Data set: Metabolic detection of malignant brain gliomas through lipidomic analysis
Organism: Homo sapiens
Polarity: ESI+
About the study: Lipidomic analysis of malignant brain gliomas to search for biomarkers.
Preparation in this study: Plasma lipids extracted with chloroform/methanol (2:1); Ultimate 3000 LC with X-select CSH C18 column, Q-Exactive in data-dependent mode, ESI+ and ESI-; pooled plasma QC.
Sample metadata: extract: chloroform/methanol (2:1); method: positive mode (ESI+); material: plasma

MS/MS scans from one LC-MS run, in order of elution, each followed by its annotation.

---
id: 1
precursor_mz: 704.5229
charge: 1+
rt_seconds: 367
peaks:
  184.074: 100  # C5H15NO4P+
  185.077: 20
  86.097: 19  # C5H12N+
  186.078: 12
  125.000: 12  # C2H6O4P+
  60.082: 4  # C3H10N+
  87.100: 4
  704.517: 3
Annotation: Level 3: PC 30:1 | C38H74NO8P | [M+H]+.

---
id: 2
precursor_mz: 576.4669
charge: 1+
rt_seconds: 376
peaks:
  105.001: 100  # C3H5O2S+
  531.409: 31  # C30H59O5S+
  57.071: 13  # C4H9+
  73.029: 11  # C3H5O2+
  85.102: 11  # C6H13+
  71.086: 11  # C5H11+
  111.118: 8  # C8H15+
  278.925: 8
  123.011: 7  # C3H7O3S+
  59.061: 5
  82.970: 5
  97.102: 5  # C7H13+
  58.996: 4  # C2H3S+
Annotation: Ion formula probably C32H66NO5S+. Likely class: Carboxylic acids and derivatives. Confidence 0.86.

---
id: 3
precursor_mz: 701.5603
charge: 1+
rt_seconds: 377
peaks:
  184.074: 100  # C5H15NO4P+
  86.097: 17  # C5H12N+
  125.000: 10  # C2H6O4P+
  60.082: 3
  185.078: 3
  701.562: 2  # C39H78N2O6P+ (precursor)
Annotation: sphingomyelin; SM 34:2;O2; C39H77N2O6P; [M+H]+.
